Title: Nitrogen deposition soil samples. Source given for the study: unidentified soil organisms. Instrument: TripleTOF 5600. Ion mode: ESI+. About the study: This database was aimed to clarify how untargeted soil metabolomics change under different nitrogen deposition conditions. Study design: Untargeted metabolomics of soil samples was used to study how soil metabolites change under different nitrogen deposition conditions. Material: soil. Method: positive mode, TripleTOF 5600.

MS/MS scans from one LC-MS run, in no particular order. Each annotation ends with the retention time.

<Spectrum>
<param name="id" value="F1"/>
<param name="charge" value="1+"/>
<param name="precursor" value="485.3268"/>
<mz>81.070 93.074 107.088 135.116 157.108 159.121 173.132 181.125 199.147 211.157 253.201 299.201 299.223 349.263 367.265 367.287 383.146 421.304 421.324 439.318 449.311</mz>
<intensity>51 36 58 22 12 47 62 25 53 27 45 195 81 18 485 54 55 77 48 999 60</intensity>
<annotation>"C6H9+" "" "" "" "" "" "C13H17+" "" "C15H19+" "" "" "C20H27O2+" "C17H31O4+" "" "C25H35O2+" "C22H39O4+" "" "" "" "C29H43O3+" ""</annotation>
</Spectrum>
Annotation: The ion is C30H45O5+. Retention 5.7 min.

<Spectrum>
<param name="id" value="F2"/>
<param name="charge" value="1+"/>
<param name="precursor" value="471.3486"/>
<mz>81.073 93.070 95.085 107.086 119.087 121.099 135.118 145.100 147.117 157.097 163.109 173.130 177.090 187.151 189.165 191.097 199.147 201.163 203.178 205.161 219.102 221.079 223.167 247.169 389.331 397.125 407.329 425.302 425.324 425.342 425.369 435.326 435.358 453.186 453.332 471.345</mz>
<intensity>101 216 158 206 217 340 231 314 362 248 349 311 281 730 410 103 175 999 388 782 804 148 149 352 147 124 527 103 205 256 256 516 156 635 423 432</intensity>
<annotation>"" "C7H9+" "C7H11+" "C8H11+" "" "" "C10H15+" "C11H13+" "C11H15+" "" "" "" "C11H13O2+" "" "C14H21+" "" "C15H19+" "C15H21+" "C15H23+" "" "C13H15O3+" "C12H13O4+" "" "C16H23O2+" "" "" "C29H43O+" "C28H41O3+" "" "C29H45O2+" "" "C30H43O2+" "" "" "" "C30H47O4+ precursor"</annotation>
</Spectrum>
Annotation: The ion is C30H47O4+. Likely class: Prenol lipids. Retention 6.3 min.
Candidates, with the chance of each: 0.14 euscaphic acid, CC1CCC2(C(=O)O)CCC3(C)C(=CCC4C5(C)CC(O)C(O)C(C)(C)C5CCC43C)C2C1(C)O as [M+H-H2O]+; 0.03 Lup-20(29)-en-28-oic acid, 2,3-dihydroxy-, C=C(C)C1CCC2(C(=O)O)CCC3(C)C(=CCC4C5(C)CC(O)C(O)C(C)(C)C5CCC43C)C12 as [M+H]+; 0.83 none of these

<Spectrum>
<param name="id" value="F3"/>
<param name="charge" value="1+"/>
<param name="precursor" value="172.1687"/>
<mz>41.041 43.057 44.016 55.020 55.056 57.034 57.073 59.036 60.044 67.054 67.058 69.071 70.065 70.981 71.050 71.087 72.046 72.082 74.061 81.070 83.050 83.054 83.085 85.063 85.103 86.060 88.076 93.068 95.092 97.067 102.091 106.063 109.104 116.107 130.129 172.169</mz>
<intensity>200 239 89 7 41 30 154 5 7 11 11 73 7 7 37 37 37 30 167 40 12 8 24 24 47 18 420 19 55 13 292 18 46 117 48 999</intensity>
<annotation>"" "" "" "" "" "C3H5O+" "" "" "" "" "" "C5H9+" "" "" "C4H7O+" "C5H11+" "" "C4H10N+" "C3H8NO+" "C6H9+" "" "" "C6H11+" "" "C6H13+" "C4H8NO+" "C4H10NO+" "C7H9+" "" "" "C5H12NO+" "" "" "C6H14NO+" "" "C10H22NO+ precursor"</annotation>
</Spectrum>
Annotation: Ion C10H22NO+, likely [M+H]+ of C10H21NO; structure open. Retention 6.1 min.
Candidates for C10H21NO [M+H]+, with the chance of each: 0.49 Decanamide, CCCCCCCCCC(N)=O; 0.51 none of these

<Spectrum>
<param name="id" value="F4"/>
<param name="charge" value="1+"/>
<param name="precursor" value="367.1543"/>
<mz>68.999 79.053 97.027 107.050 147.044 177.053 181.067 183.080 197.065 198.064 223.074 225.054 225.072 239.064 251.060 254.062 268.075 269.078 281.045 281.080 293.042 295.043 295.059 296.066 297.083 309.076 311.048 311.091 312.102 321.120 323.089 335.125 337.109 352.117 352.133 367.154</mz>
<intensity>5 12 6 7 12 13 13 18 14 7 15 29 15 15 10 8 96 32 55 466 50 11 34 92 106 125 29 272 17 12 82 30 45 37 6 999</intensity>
<annotation>"" "" "" "" "" "" "" "" "" "" "" "C14H9O3+" "" "" "" "" "" "" "C16H9O5+" "C17H13O4+" "" "" "C17H11O5+" "" "" "C18H13O5+" "" "C18H15O5+" "" "" "C19H15O5+" "C21H19O4+" "C20H17O5+" "" "" "C22H23O5+ precursor"</annotation>
</Spectrum>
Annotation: Ion C22H23O5+, likely [M+H]+ of C22H22O5; structure open. Retention 5.9 min.

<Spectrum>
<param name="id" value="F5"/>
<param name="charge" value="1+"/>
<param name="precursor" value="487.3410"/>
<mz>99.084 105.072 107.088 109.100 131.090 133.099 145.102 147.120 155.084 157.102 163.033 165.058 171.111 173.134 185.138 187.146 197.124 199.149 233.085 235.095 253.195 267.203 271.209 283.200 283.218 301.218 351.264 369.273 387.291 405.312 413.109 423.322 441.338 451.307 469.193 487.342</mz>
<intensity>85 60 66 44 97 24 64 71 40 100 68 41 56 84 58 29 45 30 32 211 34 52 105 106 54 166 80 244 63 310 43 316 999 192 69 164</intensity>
<annotation>"" "" "" "C8H13+" "" "" "C11H13+" "" "" "C12H13+" "" "" "" "" "" "" "" "" "" "C13H15O4+" "" "" "" "" "" "C20H29O2+" "" "" "C25H39O3+" "C29H41O+" "" "C29H43O2+" "C29H45O3+" "" "" "C30H47O5+ precursor"</annotation>
</Spectrum>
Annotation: The ion is C30H47O5+. Retention 5.6 min.
Candidates for C30H46O5 [M+H]+, with the chance of each: 0.09 CC1CCC2(C(=O)O)CCC3(C)C(=CC(=O)C4C5(C)CC(O)C(O)C(C)(C)C5CCC43C)C2C1C; 0.05 Quinovic acid, CC1CCC2(C(=O)O)CCC3(C(=O)O)C(=CCC4C5(C)CCC(O)C(C)(C)C5CCC43C)C2C1C; 0.86 none of these

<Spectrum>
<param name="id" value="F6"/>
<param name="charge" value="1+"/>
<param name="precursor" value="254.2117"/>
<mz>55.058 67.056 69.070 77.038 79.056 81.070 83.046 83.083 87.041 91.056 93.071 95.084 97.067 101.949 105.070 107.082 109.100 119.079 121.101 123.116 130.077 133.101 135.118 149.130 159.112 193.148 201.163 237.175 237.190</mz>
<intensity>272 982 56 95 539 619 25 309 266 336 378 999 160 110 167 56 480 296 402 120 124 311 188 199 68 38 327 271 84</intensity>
<annotation>"" "" "C5H9+" "C6H5+" "C6H7+" "C6H9+" "" "" "" "C7H7+" "C7H9+" "C7H11+" "" "" "C8H9+" "" "C8H13+" "" "C9H13+" "C9H15+" "" "C10H13+" "C10H15+" "" "" "" "C15H21+" "" ""</annotation>
</Spectrum>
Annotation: The ion is C15H28NO2+. Retention 5.7 min.

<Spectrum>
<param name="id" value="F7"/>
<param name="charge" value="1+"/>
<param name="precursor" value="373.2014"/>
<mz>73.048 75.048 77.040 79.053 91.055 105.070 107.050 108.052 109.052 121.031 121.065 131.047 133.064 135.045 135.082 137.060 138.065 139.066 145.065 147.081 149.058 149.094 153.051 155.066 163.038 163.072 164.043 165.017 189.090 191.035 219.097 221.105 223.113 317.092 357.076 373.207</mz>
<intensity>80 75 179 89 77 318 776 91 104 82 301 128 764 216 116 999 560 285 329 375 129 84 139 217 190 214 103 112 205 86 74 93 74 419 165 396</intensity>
<annotation>"" "" "C6H5+" "C6H7+" "C7H7+" "C8H9+" "C7H7O+" "" "" "" "C8H9O+" "" "C9H9O+" "C8H7O2+" "C9H11O+" "C8H9O2+" "" "" "C10H9O+" "C10H11O+" "C9H9O2+" "" "" "" "C9H7O3+" "" "" "C8H5O4+" "C12H13O2+" "C10H7O4+" "" "" "C16H15O+" "" "" ""</annotation>
</Spectrum>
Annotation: The ion is C22H29O5+. This ion alone may not settle the call. Retention 6.1 min.

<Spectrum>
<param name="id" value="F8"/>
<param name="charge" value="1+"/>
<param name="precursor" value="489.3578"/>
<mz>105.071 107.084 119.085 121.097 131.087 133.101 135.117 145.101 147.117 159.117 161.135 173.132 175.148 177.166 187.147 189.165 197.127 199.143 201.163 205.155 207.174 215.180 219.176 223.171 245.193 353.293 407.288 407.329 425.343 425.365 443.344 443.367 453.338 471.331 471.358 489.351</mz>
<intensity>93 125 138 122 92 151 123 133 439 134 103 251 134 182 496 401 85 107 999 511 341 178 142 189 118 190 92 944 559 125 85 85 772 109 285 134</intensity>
<annotation>"C8H9+" "C8H11+" "C9H11+" "" "C10H11+" "C10H13+" "C10H15+" "C11H13+" "C11H15+" "C12H15+" "" "C13H17+" "C13H19+" "C13H21+" "C14H19+" "C14H21+" "" "" "C15H21+" "" "C14H23O+" "" "C15H23O+" "" "" "" "" "C29H43O+" "C29H45O2+" "" "" "" "C30H45O3+" "" "" ""</annotation>
</Spectrum>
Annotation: C30H48O5, [M+H]+: euscaphic acid or an isomer (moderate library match). CC1CCC2(C(=O)O)CCC3(C)C(=CCC4C5(C)CC(O)C(O)C(C)(C)C5CCC43C)C2C1(C)O The spectrum does not separate it from arjunic acid (CC1(C)CCC2(C(=O)O)CCC3(C)C(=CCC4C5(C)CC(O)C(O)C(C)(C)C5CCC43C)C2C1O). Class: Lipids and lipid-like molecules / Prenol lipids. Retention 6.3 min.

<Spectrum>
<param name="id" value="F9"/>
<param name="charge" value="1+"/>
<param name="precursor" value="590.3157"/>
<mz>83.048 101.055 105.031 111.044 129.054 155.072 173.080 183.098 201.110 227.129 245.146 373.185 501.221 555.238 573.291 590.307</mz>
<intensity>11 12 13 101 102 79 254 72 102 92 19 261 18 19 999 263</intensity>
<annotation>"" "" "" "C6H7O2+" "C6H9O3+" "C8H11O3+" "C8H13O4+" "" "" "C12H19O4+" "" "C18H29O8+" "" "" "C28H45O12+" ""</annotation>
</Spectrum>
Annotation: Ion C28H48NO12+, likely [M+NH4]+ of C28H44O12; structure open. Retention 5.6 min.
Candidates for C28H44O12 [M+NH4]+, with the chance of each: 0.11 O=C1CCCCC(=O)OCCCCOC(=O)CCC(=O)OCCCCOC(=O)CCCCC(=O)OCCCCO1 (in silico); 0.89 none of these

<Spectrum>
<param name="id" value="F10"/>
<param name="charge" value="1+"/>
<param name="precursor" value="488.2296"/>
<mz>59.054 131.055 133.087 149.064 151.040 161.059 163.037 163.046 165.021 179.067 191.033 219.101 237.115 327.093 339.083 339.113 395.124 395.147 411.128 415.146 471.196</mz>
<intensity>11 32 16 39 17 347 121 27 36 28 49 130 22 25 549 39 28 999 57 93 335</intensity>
<annotation>"" "" "" "" "" "C10H9O2+" "" "" "" "" "C10H7O4+" "C13H15O3+" "" "" "" "" "" "C23H23O6+" "" "" ""</annotation>
</Spectrum>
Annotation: Ion C26H34NO8+, likely [M+NH4]+ of C26H30O8; structure open. Retention 5.9 min.

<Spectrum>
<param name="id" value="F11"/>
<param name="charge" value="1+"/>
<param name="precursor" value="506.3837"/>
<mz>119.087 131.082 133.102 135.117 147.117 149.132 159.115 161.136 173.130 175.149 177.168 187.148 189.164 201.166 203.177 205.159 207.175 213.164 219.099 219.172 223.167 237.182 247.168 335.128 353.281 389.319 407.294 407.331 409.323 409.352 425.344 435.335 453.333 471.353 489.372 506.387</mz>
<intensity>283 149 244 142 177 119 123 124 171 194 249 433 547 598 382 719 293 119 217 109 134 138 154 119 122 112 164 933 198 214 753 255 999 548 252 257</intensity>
<annotation>"C9H11+" "" "C10H13+" "C10H15+" "C11H15+" "C11H17+" "" "" "" "C13H19+" "" "C14H19+" "C14H21+" "" "" "C14H21O+" "C14H23O+" "C16H21+" "" "" "" "" "C16H23O2+" "" "" "C29H41+" "C28H39O2+" "C29H43O+" "" "" "C29H45O2+" "" "C30H45O3+" "" "" "C30H52NO5+ precursor"</annotation>
</Spectrum>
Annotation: The ion is C30H52NO5+. Likely class: Prenol lipids. Retention 6.3 min.

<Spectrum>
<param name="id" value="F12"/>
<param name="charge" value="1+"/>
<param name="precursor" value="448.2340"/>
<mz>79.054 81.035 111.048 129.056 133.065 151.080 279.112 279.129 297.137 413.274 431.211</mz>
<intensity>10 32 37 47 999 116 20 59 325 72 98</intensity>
<annotation>"" "" "" "C6H9O3+" "C9H9O+" "" "" "" "" "" ""</annotation>
</Spectrum>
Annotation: The ion is C24H34NO7+. Retention 6.3 min.

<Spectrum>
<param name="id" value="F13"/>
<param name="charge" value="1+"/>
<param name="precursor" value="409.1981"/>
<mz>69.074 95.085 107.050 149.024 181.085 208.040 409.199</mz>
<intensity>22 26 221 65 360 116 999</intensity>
<annotation>"" "" "C7H7O+" "C8H5O3+" "" "" "C23H30NaO5+ precursor"</annotation>
</Spectrum>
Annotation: The ion is C23H30NaO5+. This ion alone may not settle the call. Retention 6.4 min.

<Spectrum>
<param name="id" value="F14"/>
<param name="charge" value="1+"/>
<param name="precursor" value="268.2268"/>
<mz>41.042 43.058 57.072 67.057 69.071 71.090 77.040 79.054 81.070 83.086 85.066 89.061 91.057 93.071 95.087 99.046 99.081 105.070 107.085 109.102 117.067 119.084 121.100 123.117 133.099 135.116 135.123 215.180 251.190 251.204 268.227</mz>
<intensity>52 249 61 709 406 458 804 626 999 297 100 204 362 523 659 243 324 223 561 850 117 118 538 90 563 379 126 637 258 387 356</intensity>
<annotation>"" "" "" "" "C5H9+" "" "" "C6H7+" "C6H9+" "C6H11+" "C5H9O+" "" "" "C7H9+" "C7H11+" "" "C6H11O+" "C8H9+" "C8H11+" "C8H13+" "" "" "C9H13+" "C9H15+" "" "C10H15+" "" "C16H23+" "" "" "C16H30NO2+ precursor"</annotation>
</Spectrum>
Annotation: The ion is C16H30NO2+. Retention 6.1 min.

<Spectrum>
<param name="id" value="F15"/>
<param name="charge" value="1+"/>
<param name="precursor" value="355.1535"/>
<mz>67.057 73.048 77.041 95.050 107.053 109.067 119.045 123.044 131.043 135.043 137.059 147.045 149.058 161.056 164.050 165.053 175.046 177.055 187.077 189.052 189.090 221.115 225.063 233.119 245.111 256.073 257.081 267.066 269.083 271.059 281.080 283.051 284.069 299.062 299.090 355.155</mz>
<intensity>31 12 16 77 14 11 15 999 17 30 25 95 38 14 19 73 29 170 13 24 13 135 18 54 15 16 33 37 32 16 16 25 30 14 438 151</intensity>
<annotation>"" "" "" "C6H7O+" "" "" "" "C7H7O2+" "" "C8H7O2+" "C8H9O2+" "C9H7O2+" "C9H9O2+" "" "" "C9H9O3+" "" "C10H9O3+" "" "" "" "" "" "" "" "" "C15H13O4+" "" "" "" "C17H13O4+" "" "" "" "C17H15O5+" "C21H23O5+ precursor"</annotation>
</Spectrum>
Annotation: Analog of Preglabridin (CC(C)=CCc1c(O)ccc2c1OCC(c1ccc(O)cc1O)C2); mass difference +27.9949, +CO. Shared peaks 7, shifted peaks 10. Formula C21H22O5, [M+H]+. The link is tentative. Retention 5.8 min.

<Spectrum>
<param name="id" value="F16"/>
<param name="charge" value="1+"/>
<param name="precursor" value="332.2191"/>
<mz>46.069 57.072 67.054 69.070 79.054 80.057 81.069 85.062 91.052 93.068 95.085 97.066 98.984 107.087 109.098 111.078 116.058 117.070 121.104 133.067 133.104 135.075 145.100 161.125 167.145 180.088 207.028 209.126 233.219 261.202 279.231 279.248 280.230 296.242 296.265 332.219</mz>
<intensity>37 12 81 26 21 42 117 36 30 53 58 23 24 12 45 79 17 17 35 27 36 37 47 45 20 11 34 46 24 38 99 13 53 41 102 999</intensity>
<annotation>"" "" "C5H7+" "C5H9+" "C6H7+" "" "C6H9+" "" "" "" "C7H11+" "C6H9O+" "" "C8H11+" "" "C5H12NaO+" "" "C9H9+" "" "" "" "" "" "" "" "" "" "" "" "" "C18H31O2+" "" "C17H30NO2+" "" "" "C18H31NNaO3+ precursor"</annotation>
</Spectrum>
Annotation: The ion is C18H31NNaO3+. This ion alone may not settle the call. Retention 5.3 min.
